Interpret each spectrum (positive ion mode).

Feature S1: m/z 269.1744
97.065 (44) (C6H9O+ loss of C9H16O3), 101.060 (38) (C5H9O2+ loss of C10H16O2), 105.070 (19) (C8H9+ loss of C7H16O4), 107.086 (37) (C8H11+ loss of C7H14O4), 111.044 (40) (C6H7O2+ loss of C9H18O2), 121.101 (43) (C9H13+ loss of C6H12O4), 123.117 (31) (C9H15+ loss of C6H10O4), 125.060 (70) (C7H9O2+ loss of C8H16O2), 129.055 (20) (C6H9O3+ loss of C9H16O), 139.112 (32) (C9H15O+ loss of C6H10O3), 153.055 (18) (C8H9O3+ loss of C7H16O), 167.107 (100) (C10H15O2+ loss of C5H10O2), 171.065 (19) (C8H11O4+ loss of C7H14), 173.133 (17) (C13H17+ loss of C2H8O4), 181.122 (26) (C11H17O2+ loss of C4H8O2), 197.132 (27) (C15H17+ loss of H8O4), 209.117 (31) (C12H17O3+ loss of C3H8O), 215.143 (17) (C15H19O+ loss of 3 H2O), 223.133 (62) (C13H19O3+ loss of C2H6O), 233.153 (35) (C15H21O2+ loss of 2 H2O), 251.164 (29) (C15H23O3+ loss of H2O), 269.174 (17) (C15H25O4+ precursor)
Call: Composition C15H25O4+; not identified further. Observed at 4.8 min.

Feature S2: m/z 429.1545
99.044 (69) (C5H7O2+), 117.055 (13) (C5H9O3+), 129.070 (7) (C10H9+), 181.086 (10) (C10H13O3+), 199.039 (31) (C12H7O3+), 231.065 (20) (C13H11O4+ loss of C10H14O4), 239.071 (6) (C15H11O3+ loss of C8H14O5), 282.088 (100) (C17H14O4+•), 283.094 (12), 298.083 (9), 312.097 (4), 313.106 (94) (C18H17O5+ loss of C5H8O3), 314.111 (13), 320.104 (13) (C20H16O4+•), 348.100 (16) (C21H16O5+•), 351.123 (11) (C21H19O5+ loss of C2H6O3), 352.130 (9), 367.117 (7) (C21H19O6+ loss of C2H6O2), 379.117 (30) (C22H19O6+ loss of CH6O2), 380.121 (8)
Call: Composition C23H25O8+; not identified further. Observed at 4.8 min.
Chance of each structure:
COC(=O)C1C(c2cc(OC)c(OC)c(OC)c2)c2cc3c(cc2C(O)C1CO)OCO3 as [M+H-H2O]+ 26%
COc1cc(C2c3cc4c(cc3C(OC)C3COC(=O)C23)OCO4)cc(OC)c1OC as [M+H]+ 13%
COc1cc(C2c3cc4c(cc3C(OC)C3C(=O)OCC23)OCO4)cc(OC)c1OC as [M+H]+ 8%
other 53%

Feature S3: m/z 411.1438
99.044 (9) (C5H7O2+), 277.085 (4), 305.080 (23) (C19H13O4+ loss of C4H10O3), 318.088 (7), 319.097 (8) (C20H15O4+ loss of C3H8O3), 320.104 (50) (C20H16O4+•), 321.075 (9) (C19H13O5+ loss of C4H10O2), 321.110 (15), 333.077 (21) (C20H13O5+ loss of C3H10O2), 336.098 (9), 336.135 (15) (C21H20O4+•), 337.106 (26), 348.100 (79) (C21H16O5+•), 349.070 (9) (C20H13O6+ loss of C3H10O), 349.105 (7), 351.122 (34) (C21H19O5+ loss of C2H4O2), 352.131 (34) (C21H20O5+•), 364.094 (24) (C21H16O6+•), 379.118 (100) (C22H19O6+ loss of CH4O), 380.121 (19), 411.142 (8) (C23H23O7+ precursor)
Call: Composition C23H23O7+; not identified further. Observed at 4.8 min.
Chance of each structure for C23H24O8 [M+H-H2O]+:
COC(=O)C1C(CO)=Cc2cc3c(cc2C1c1cc(OC)c(OC)c(OC)c1)OCO3 39%
COC(=O)C1=Cc2cc3c(cc2C(c2cc(OC)c(OC)c(OC)c2)C1CO)OCO3 (in silico) 4%
COc1cc(C2c3cc4c(cc3C(OC)C3COC(=O)C23)OCO4)cc(OC)c1OC 3%
COc1cc(C2c3cc4c(cc3C(OC)C3C(=O)OCC23)OCO4)cc(OC)c1OC 3%
other 51%

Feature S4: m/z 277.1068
133.029 (8) (C8H5O2+ loss of C7H12O3), 193.050 (100) (C10H9O4+ loss of C5H8O), 194.053 (6), 213.923 (6), 277.107 (16) (C15H17O5+ precursor)
Call: Likely formula C15H16O5 ([M+H]+, ion C15H17O5+). Class: Coumarins and derivatives. Observed at 4.9 min.
Chance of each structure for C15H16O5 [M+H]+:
7-(2-hydroxy-3-methylbut-3-enoxy)-6-methoxychromen-2-one, C=C(C)C(O)COc1cc2oc(=O)ccc2cc1OC 7%
7-[(3,3-dimethyloxiran-2-yl)methoxy]-6-methoxychromen-2-one, COc1cc2ccc(=O)oc2cc1OCC1OC1(C)C 4%
other 89%

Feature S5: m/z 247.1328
92.062 (1), 105.070 (3) (C8H9+ loss of C7H10O3), 107.086 (2) (C8H11+ loss of C7H8O3), 119.086 (6) (C9H11+ loss of C6H8O3), 124.087 (2), 129.070 (3) (C10H9+ loss of C5H10O3), 131.086 (2) (C10H11+ loss of C5H8O3), 133.065 (3) (C9H9O+ loss of C6H10O2), 133.101 (3) (C10H13+ loss of C5H6O3), 134.109 (1), 135.081 (2) (C9H11O+ loss of C6H8O2), 144.093 (4) (C11H12+•), 145.102 (2) (C11H13+ loss of C4H6O3), 147.080 (20) (C10H11O+ loss of C5H8O2), 157.101 (2) (C12H13+ loss of C3H6O3), 161.096 (36) (C11H13O+ loss of C4H6O2), 162.104 (6) (C11H14O+•), 173.132 (2) (C13H17+ loss of C2H2O3), 203.028 (2), 247.133 (100) (C15H19O3+ precursor)
Call: Composition C15H19O3+; not identified further. Observed at 4.9 min.

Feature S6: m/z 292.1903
60.045 (12) (C2H6NO+), 81.070 (11) (C6H9+), 93.070 (8) (C7H9+ loss of C10H17NO3), 95.049 (12) (C6H7O+ loss of C11H19NO2), 95.086 (17) (C7H11+ loss of C10H15NO3), 109.101 (18) (C8H13+ loss of C9H13NO3), 123.044 (11) (C7H7O2+ loss of C10H19NO), 133.101 (17) (C10H13+ loss of C7H13NO3), 138.055 (10) (C7H8NO2+ loss of C10H18O), 140.071 (100) (C7H10NO2+ loss of C10H16O), 141.055 (22) (C7H9O3+ loss of C10H17N), 154.086 (14) (C8H12NO2+ loss of C9H14O), 182.081 (51) (C9H12NO3+ loss of C8H14), 187.148 (10) (C14H19+ loss of C3H7NO3), 197.133 (16) (C15H17+ loss of C2H9NO3), 200.091 (29), 215.143 (9) (C15H19O+ loss of C2H7NO2), 229.159 (8) (C16H21O+ loss of CH5NO2), 250.098 (23), 274.180 (52) (C17H24NO2+ loss of H2O), 278.094 (17), 292.191 (27) (C17H26NO3+ precursor)
Call: Best ion formula, uncertain: C17H26NO3+. Observed at 4.9 min.

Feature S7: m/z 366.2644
120.081 (4) (C8H10N+), 180.102 (4) (C10H14NO2+ loss of C11H22O2), 190.050 (3), 330.243 (45) (C21H32NO2+ loss of 2 H2O), 348.254 (85) (C21H34NO3+ loss of H2O), 349.257 (10), 366.264 (100) (C21H36NO4+ precursor)
Call: Likely formula C21H35NO4 ([M+H]+, ion C21H36NO4+). Observed at 4.9 min.
Chance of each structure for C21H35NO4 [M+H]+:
CCCCCC(O)C=CC1C(O)CC2N=C(CCCCC(=O)OC)CC21 (in silico) 5%
CCCC(C)CC(O)C=CC1C(O)CC2C1CC1CCCC(C(=O)O)N12 5%
other 90%

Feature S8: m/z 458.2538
79.054 (15) (C6H7+), 91.054 (14) (C7H7+), 93.070 (32) (C7H9+), 107.049 (17) (C7H7O+), 107.086 (12) (C8H11+), 119.086 (24) (C9H11+), 133.101 (12) (C10H13+), 140.071 (40) (C7H10NO2+), 143.086 (16) (C11H11+), 145.101 (19) (C11H13+), 147.081 (34) (C10H11O+), 157.102 (13) (C12H13+), 159.117 (18) (C12H15+), 161.096 (27) (C11H13O+), 183.117 (30) (C14H15+), 187.112 (20) (C13H15O+), 201.127 (20) (C14H17O+), 211.112 (22) (C15H15O+), 229.122 (26) (C15H17O2+), 241.159 (12) (C17H21O+), 247.133 (100) (C15H19O3+), 259.169 (14) (C17H23O2+ loss of C9H13NO4)
Call: Composition C26H36NO6+; not identified further. Observed at 4.9 min.
Chance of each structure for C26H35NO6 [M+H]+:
Lactimidomycin, CC(=CC(C)C(=O)CC(O)CC1CC(=O)NC(=O)C1)C1OC(=O)C=CCCC=CC=CC1C 16%
other 84%

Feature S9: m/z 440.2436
93.070 (33) (C7H9+), 107.049 (41) (C7H7O+), 119.085 (22) (C9H11+), 131.085 (23) (C10H11+), 140.071 (100) (C7H10NO2+), 141.055 (35) (C7H9O3+), 143.086 (44) (C11H11+), 145.102 (36) (C11H13+), 157.102 (26) (C12H13+), 159.117 (41) (C12H15+), 169.101 (24) (C13H13+), 173.133 (39) (C13H17+), 182.082 (24) (C9H12NO3+), 183.117 (60) (C14H15+), 197.133 (27) (C15H17+), 211.112 (69) (C15H15O+), 213.164 (22) (C16H21+), 223.150 (24), 229.122 (81) (C15H17O2+), 241.159 (76) (C17H21O+ loss of C9H13NO4), 422.232 (37) (C26H32NO4+ loss of H2O), 440.242 (32) (C26H34NO5+ precursor)
Call: Best ion formula, uncertain: C26H34NO5+. Observed at 4.9 min.

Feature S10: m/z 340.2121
67.055 (9) (C5H7+), 69.070 (36) (C5H9+), 85.029 (11) (C4H5O2+), 88.076 (6) (C4H10NO+), 98.060 (9) (C5H8NO+), 109.101 (55) (C8H13+), 111.117 (13) (C8H15+), 114.055 (100) (C5H8NO2+), 117.054 (19) (C5H9O3+), 124.076 (14) (C7H10NO+), 137.060 (18) (C8H9O2+), 137.097 (11) (C9H13O+), 152.071 (64) (C8H10NO2+ loss of C10H20O3), 154.087 (5) (C8H12NO2+ loss of C10H18O3), 154.123 (18) (C9H16NO+ loss of C9H14O4), 166.123 (10) (C10H16NO+ loss of C8H14O4), 180.066 (18) (C9H10NO3+ loss of C9H20O2), 224.164 (23) (C13H22NO2+ loss of C5H8O3), 290.176 (27) (C17H24NO3+ loss of CH6O2), 296.140 (9), 322.202 (5) (C18H28NO4+ loss of H2O), 340.213 (44) (C18H30NO5+ precursor)
Call: Composition C18H30NO5+; not identified further. Observed at 4.9 min.
Chance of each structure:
CCC=C(C)C(O)C(C)C(=O)NCC(=O)C(C)C(O)C(C)C(=O)OC as [M+H-H2O]+ 29%
CCC=C(C)C(O)C(C)C(=O)NCC(=O)C(C)=CC(C)C(=O)OC as [M+H]+ (in silico) 3%
other 68%

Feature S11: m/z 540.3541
58.066 (5) (C3H8N+), 81.070 (5) (C6H9+), 109.101 (4) (C8H13+), 120.081 (6) (C8H10N+), 140.070 (5) (C7H10NO2+), 149.060 (5) (C9H9O2+), 182.081 (5) (C9H12NO3+), 236.149 (100) (C10H22NO5+), 247.133 (31) (C15H19O3+), 331.200 (19), 486.319 (6), 504.332 (51) (C29H46NO6+ loss of 2 H2O), 505.331 (5), 522.342 (21) (C29H48NO7+ loss of H2O), 540.353 (61) (C29H50NO8+ precursor)
Call: Best ion formula, uncertain: C29H50NO8+. Observed at 5.0 min.

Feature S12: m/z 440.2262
105.070 (5) (C8H9+), 185.133 (5) (C14H17+), 241.159 (15) (C17H21O+ loss of C5H13NO7), 253.159 (4), 269.154 (10), 281.153 (10) (C19H21O2+ loss of C3H13NO6), 297.148 (11) (C19H21O3+ loss of C3H13NO5), 299.164 (5) (C19H23O3+ loss of C3H11NO5), 309.148 (5) (C20H21O3+ loss of C2H13NO5), 315.159 (13) (C19H23O4+ loss of C3H11NO4), 327.159 (6) (C20H23O4+ loss of C2H11NO4), 333.171 (4) (C19H25O5+ loss of C3H9NO3), 345.170 (40) (C20H25O5+ loss of C2H9NO3), 346.173 (5), 363.181 (100) (C20H27O6+ loss of C2H7NO2), 364.184 (12)
Call: Likely formula C22H30O8 ([M+NH4]+, ion C22H34NO8+). Class: Prenol lipids. Observed at 5.0 min.

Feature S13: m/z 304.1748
97.065 (16) (C6H9O+), 109.065 (6) (C7H9O+ loss of C7H17NO5), 111.044 (30) (C6H7O2+ loss of C8H19NO4), 121.101 (8) (C9H13+ loss of C5H13NO6), 125.060 (52) (C7H9O2+ loss of C7H17NO4), 137.060 (9) (C8H9O2+ loss of C6H17NO4), 139.112 (18) (C9H15O+ loss of C5H11NO5), 153.055 (19) (C8H9O3+ loss of C6H17NO3), 167.107 (37) (C10H15O2+ loss of C4H11NO4), 171.065 (31) (C8H11O4+ from *C(=O)CC1C(=O)OC(C)(O)C1C), 181.122 (27) (C11H17O2+ loss of C3H9NO4), 191.107 (6) (C12H15O2+ loss of C2H11NO4), 209.117 (46) (C12H17O3+ loss of C2H9NO3), 223.133 (100) (C13H19O3+ loss of CH7NO3), 224.136 (8), 227.128 (9) (C12H19O4+ from *C(C)(CC)C(=O)CC1C(=O)OC(C)(O)C1C), 237.112 (21) (C13H17O4+ loss of CH9NO2), 241.143 (44) (C13H21O4+ loss of CH5NO2), 251.128 (9) (C14H19O4+ loss of 2 H2O + NH3), 255.122 (15) (C13H19O5+ loss of CH7NO), 269.138 (92) (C14H21O5+ loss of H2O + NH3), 270.142 (8)
Call: Putatively methyl 2-ethyl-4-[(3R,4R,5S)-5-hydroxy-4,5-dimethyl-2-oxooxolan-3-yl]-2-methyl-3-oxobutanoate (C14H22O6, [M+NH4]+): O=C(OC)C(C)(CC)C(=O)CC1C(=O)OC(C)(O)C1C. (Lipids and lipid-like molecules > Fatty Acyls). Observed at 5.0 min.

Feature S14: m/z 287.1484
83.049 (9) (C5H7O+), 97.065 (32) (C6H9O+ loss of C8H14O5), 109.065 (10) (C7H9O+ loss of C7H14O5), 111.044 (58) (C6H7O2+ loss of C8H16O4), 121.101 (14) (C9H13+ loss of C5H10O6), 125.060 (83) (C7H9O2+ loss of C7H14O4), 137.060 (14) (C8H9O2+ loss of C6H14O4), 139.112 (25) (C9H15O+ loss of C5H8O5), 153.055 (25) (C8H9O3+ loss of C6H14O3), 163.112 (9) (C11H15O+ loss of C3H8O5), 167.107 (49) (C10H15O2+ loss of C4H8O4), 171.065 (41) (C8H11O4+ from *C(=O)CC1C(=O)OC(C)(O)C1C), 181.122 (33) (C11H17O2+ loss of C3H6O4), 191.107 (8) (C12H15O2+ loss of C2H8O4), 209.117 (52) (C12H17O3+ loss of C2H6O3), 223.133 (100) (C13H19O3+ loss of CH2O2 + H2O), 224.137 (7), 227.128 (11) (C12H19O4+ from *C(C)(CC)C(=O)CC1C(=O)OC(C)(O)C1C), 237.112 (14) (C13H17O4+ loss of CH6O2), 241.143 (35) (C13H21O4+ loss of CH2O2), 255.122 (10), 269.138 (19)
Call: Neutral formula C14H22O6 ([M+H]+); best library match methyl 2-ethyl-4-[(3R,4R,5S)-5-hydroxy-4,5-dimethyl-2-oxooxolan-3-yl]-2-methyl-3-oxobutanoate, SMILES O1C(=O)C(CC(=O)C(C)(CC)C(=O)OC)C(C)C1(C)O. Class: Lipids and lipid-like molecules / Fatty Acyls. Observed at 5.0 min.

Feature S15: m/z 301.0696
99.044 (3) (C5H7O2+), 121.064 (1) (C8H9O+ loss of C8H4O5), 149.060 (11) (C9H9O2+ loss of C7H4O4), 153.018 (23) (C7H5O4+ loss of C9H8O2), 255.078 (2), 301.070 (100) (C16H13O6+ precursor)
Call: Composition C16H13O6+; not identified further. Observed at 5.0 min.

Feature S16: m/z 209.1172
55.055 (25) (C4H7+ loss of C8H10O3), 81.070 (39) (C6H9+ loss of C6H8O3), 83.049 (100) (C5H7O+ loss of C7H10O2), 84.960 (23), 93.070 (16) (C7H9+ loss of C5H8O3), 97.065 (31) (C6H9O+ loss of C6H8O2), 105.070 (15) (C8H9+ loss of C4H8O3), 107.085 (11) (C8H11+ loss of C4H6O3), 109.065 (36) (C7H9O+ loss of C5H8O2), 111.044 (21) (C6H7O2+ loss of C6H10O), 119.086 (12) (C9H11+ loss of C3H6O3), 121.101 (51) (C9H13+ loss of C3H4O3), 125.060 (74) (C7H9O2+ loss of C5H8O), 135.117 (19) (C10H15+ loss of C2H2O3), 137.060 (45) (C8H9O2+ loss of C4H8O), 149.096 (12) (C10H13O+ loss of C2H4O2), 153.055 (41) (C8H9O3+ loss of C4H8), 163.112 (40) (C11H15O+ loss of CH2O2), 181.122 (26) (C11H17O2+ loss of CO), 191.107 (28) (C12H15O2+ loss of H2O), 203.939 (12), 209.117 (66) (C12H17O3+ precursor)
Call: Composition C12H17O3+; not identified further. Observed at 5.0 min.

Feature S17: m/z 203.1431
84.960 (18), 93.070 (43) (C7H9+ loss of C7H10O), 105.070 (9) (C8H9+ loss of C6H10O), 109.023 (7), 109.065 (9) (C7H9O+ loss of C7H10), 119.086 (11) (C9H11+ loss of C5H8O), 131.086 (10) (C10H11+ loss of C4H8O), 132.026 (19), 133.101 (11) (C10H13+ loss of C4H6O), 145.101 (29) (C11H13+ loss of C3H6O), 157.101 (14) (C12H13+ loss of C2H6O), 158.060 (11), 159.117 (32) (C12H15+ loss of C2H4O), 161.096 (12) (C11H13O+ loss of C3H6), 161.133 (38) (C12H17+ loss of C2H2O), 170.109 (34) (C13H14+•), 172.057 (46), 180.984 (11), 181.062 (55), 185.133 (64) (C14H17+ loss of H2O), 188.120 (27) (C13H16O+•), 203.143 (100) (C14H19O+ precursor)
Call: Composition C14H19O+; not identified further. Observed at 5.0 min.

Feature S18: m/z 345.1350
105.070 (7) (C8H9+), 130.065 (100) (C9H8N+), 131.069 (5), 131.085 (5) (C10H11+), 143.086 (4) (C11H11+), 170.060 (25) (C11H8NO+ loss of C9H9N3O), 174.066 (8) (C9H8N3O+ loss of C11H9NO), 185.132 (5), 186.066 (4) (C10H8N3O+ loss of C10H9NO), 214.061 (33) (C11H8N3O2+ loss of C9H9N), 216.077 (78) (C11H10N3O2+ loss of C9H7N), 217.082 (6), 303.158 (4), 345.135 (45) (C20H17N4O2+ precursor)
Call: Likely formula C20H16N4O2 ([M+H]+, ion C20H17N4O2+). Class: Diazanaphthalenes. Observed at 5.0 min.
Chance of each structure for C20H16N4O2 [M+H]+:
Glyantrypine, O=C1NCc2nc3ccccc3c(=O)n2C1Cc1c[nH]c2ccccc12 26%
O=C1Cn2c(nc3ccccc3c2=O)C(Cc2c[nH]c3ccccc23)N1 6%
O=C1NCc2nc3ccccc3c(=O)n2C1Cc1cc2ccccc2[nH]1 4%
other 64%

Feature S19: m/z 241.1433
59.050 (5) (C3H7O+ loss of C10H14O3), 93.070 (8) (C7H9+ loss of C6H12O4), 97.065 (100) (C6H9O+ loss of C7H12O3), 115.076 (6) (C6H11O2+ loss of C7H10O2), 121.101 (6) (C9H13+ loss of C4H8O4), 125.060 (90) (C7H9O2+ loss of C6H12O2), 139.112 (41) (C9H15O+ loss of C4H6O3), 181.123 (5) (C11H17O2+ loss of C2H4O2), 223.133 (23) (C13H19O3+ loss of H2O)
Call: Composition C13H21O4+; not identified further. Observed at 5.0 min.

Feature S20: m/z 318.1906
97.065 (6) (C6H9O+), 104.978 (6), 109.065 (9) (C7H9O+), 111.044 (20) (C6H7O2+), 121.101 (9) (C9H13+ loss of C6H15NO6), 125.060 (25) (C7H9O2+ loss of C8H19NO4), 153.055 (9) (C8H9O3+ loss of C7H19NO3), 165.127 (7) (C11H17O+ loss of C4H11NO5), 167.107 (26) (C10H15O2+ loss of C5H13NO4), 181.122 (20) (C11H17O2+ loss of C4H11NO4), 209.117 (38) (C12H17O3+ loss of C3H11NO3), 223.133 (78) (C13H19O3+ loss of C2H9NO3), 224.136 (8), 227.128 (6) (C12H19O4+ loss of C3H9NO2), 237.112 (10) (C13H17O4+ loss of C2H11NO2), 241.143 (30) (C13H21O4+ loss of C2H7NO2), 246.293 (6), 255.123 (12) (C13H19O5+ loss of C2H9NO), 259.058 (12), 269.138 (100) (C14H21O5+ loss of CH7NO), 270.141 (10), 273.076 (10)
Call: Likely formula C15H24O6 ([M+NH4]+, ion C15H28NO6+). Observed at 5.0 min.
Chance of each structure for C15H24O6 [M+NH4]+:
CCC(C)(CC(=O)OC)C(=O)CC1C(=O)OC(C)(O)C1C 11%
trimethyl (Z)-non-3-ene-1,2,3-tricarboxylate, CCCCCC=C(C(=O)OC)C(CC(=O)OC)C(=O)OC 5%
other 84%

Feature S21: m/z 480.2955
85.065 (17) (C5H9O+), 93.070 (5) (C7H9+), 95.086 (11) (C7H11+), 97.065 (7) (C6H9O+), 109.065 (6) (C7H9O+), 119.086 (6) (C9H11+), 121.101 (12) (C9H13+), 127.075 (47) (C7H11O2+), 133.101 (12) (C10H13+), 137.096 (5) (C9H13O+), 149.096 (8) (C10H13O+), 153.055 (5) (C8H9O3+), 155.070 (41) (C8H11O3+), 159.117 (5) (C12H15+), 161.133 (4) (C12H17+), 169.086 (6) (C9H13O3+), 185.133 (6) (C14H17+), 189.127 (4) (C13H17O+), 197.081 (100) (C10H13O4+), 198.084 (6), 203.143 (19) (C14H19O+), 249.148 (6) (C15H21O3+)
Call: Likely formula C26H38O7 ([M+NH4]+, ion C26H42NO7+). Class: Pyrans. Observed at 5.1 min.
Chance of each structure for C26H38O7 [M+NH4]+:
COc1c(C)c(C(C)(O)C=C(C)C(O)C(C)=CC2(C)OC(C)C3(C)C(C)OC23)oc(=O)c1C (in silico) 11%
other 89%

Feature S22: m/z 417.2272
93.070 (15) (C7H9+), 97.065 (22) (C6H9O+), 109.065 (15) (C7H9O+), 119.086 (11) (C9H11+), 123.080 (10) (C8H11O+), 133.101 (18) (C10H13+), 137.096 (19) (C9H13O+), 145.101 (11) (C11H13+), 147.117 (12) (C11H15+), 155.070 (100) (C8H11O3+), 159.117 (11) (C12H15+), 161.096 (11) (C11H13O+), 161.133 (10) (C12H17+), 169.086 (15) (C9H13O3+), 171.117 (8) (C13H15+), 185.133 (23) (C14H17+), 189.127 (18) (C13H17O+), 197.081 (100) (C10H13O4+), 203.143 (56) (C14H19O+), 207.138 (13) (C13H19O2+), 211.096 (13) (C11H15O4+), 329.175 (8) (C20H25O4+ loss of C4H8O2)
Call: Composition C24H33O6+; not identified further. Observed at 5.1 min.

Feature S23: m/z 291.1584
95.086 (34) (C7H11+ loss of C10H12O4), 97.065 (20) (C6H9O+ loss of C11H14O3), 109.065 (9) (C7H9O+ loss of C10H14O3), 125.060 (6) (C7H9O2+ loss of C10H14O2), 137.096 (5) (C9H13O+ loss of C8H10O3), 141.091 (6) (C8H13O2+ loss of C9H10O2), 152.083 (5), 153.055 (10) (C8H9O3+ loss of C9H14O), 155.070 (95) (C8H11O3+ loss of C9H12O), 156.074 (5), 169.086 (11) (C9H13O3+ loss of C8H10O), 183.065 (5) (C9H11O4+ loss of C8H12), 197.081 (100) (C10H13O4+ loss of C7H10), 198.088 (15) (C10H14O4+•), 217.050 (5), 234.125 (6), 241.050 (5), 248.140 (5), 249.148 (32) (C15H21O3+ loss of C2H2O)
Call: Composition C17H23O4+; not identified further. Class: Pyrans. Observed at 5.1 min.

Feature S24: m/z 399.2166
93.070 (11) (C7H9+), 97.065 (16) (C6H9O+), 109.065 (12) (C7H9O+), 141.091 (7) (C8H13O2+), 145.101 (8) (C11H13+), 147.117 (16) (C11H15+), 153.055 (10) (C8H9O3+), 155.070 (100) (C8H11O3+), 159.117 (8) (C12H15+), 161.096 (10) (C11H13O+), 161.133 (9) (C12H17+), 169.086 (14) (C9H13O3+), 170.109 (6), 171.117 (16) (C13H15+), 175.112 (6) (C12H15O+), 185.132 (19) (C14H17+), 189.127 (24) (C13H17O+), 190.135 (6), 197.081 (99) (C10H13O4+), 203.143 (48) (C14H19O+ loss of C10H12O4), 315.195 (6) (C20H27O3+ loss of C4H4O2), 357.206 (8) (C22H29O4+ loss of C2H2O)
Call: Composition C24H31O5+; not identified further. Class: Fatty Acyls. Observed at 5.1 min.
Chance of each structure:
Penicyrone B, COc1c(C)c(C(C)(O)C=C(C)C(O)C(C)=CC2(C)OC(C)C3(C)OC23)oc(=O)c1C as [M+H-2H2O]+ 22%
Verrucosidin, COc1c(C)c(C2(C)OC2C(C)=CC(C)=CC2(C)OC(C)C3(C)OC23)oc(=O)c1C as [M+H-H2O]+ 19%
Verrucosidinol, COc1c(C)c(C(C)(O)C(O)C(C)=CC(C)=CC2(C)OC(C)C3(C)OC23)oc(=O)c1C as [M+H-2H2O]+ 16%
other 43%

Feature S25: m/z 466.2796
85.065 (17) (C5H9O+), 95.086 (12) (C7H11+), 97.065 (6) (C6H9O+), 109.065 (5) (C7H9O+), 119.085 (5) (C9H11+), 121.101 (10) (C9H13+), 127.075 (47) (C7H11O2+), 133.101 (9) (C10H13+), 137.096 (4) (C9H13O+), 149.096 (8) (C10H13O+), 153.055 (4) (C8H9O3+), 155.070 (42) (C8H11O3+), 159.117 (4) (C12H15+), 161.133 (4) (C12H17+), 169.086 (7) (C9H13O3+), 185.132 (7) (C14H17+), 189.128 (6) (C13H17O+), 197.081 (100) (C10H13O4+), 198.085 (6), 203.143 (18) (C14H19O+), 249.148 (6) (C15H21O3+), 447.349 (4)
Call: Likely formula C25H36O7 ([M+NH4]+, ion C25H40NO7+). Class: Pyrans. Observed at 5.1 min.
Chance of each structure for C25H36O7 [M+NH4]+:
Methyl penicyrone, COc1c(C)c(C(C)(O)C=C(C)C(OC)C(C)=CC2(C)OC(C)C3(C)OC23)oc(=O)c1C 43%
Methyl isoverrucosidinol, COc1c(C)c(C(C)(O)C(OC)C(C)=CC(C)=CC2(C)OC(C)C3(C)OC23)oc(=O)c1C 22%
other 35%

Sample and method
Mass spectrometer: Q-Exactive plus
Study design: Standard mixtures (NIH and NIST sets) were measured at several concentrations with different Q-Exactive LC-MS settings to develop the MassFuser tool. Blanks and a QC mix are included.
Sample metadata: run type: standard; material: NIH standard mixture; method: MS1 resolution 35K, TOP4; dose: concentration level 1
Title: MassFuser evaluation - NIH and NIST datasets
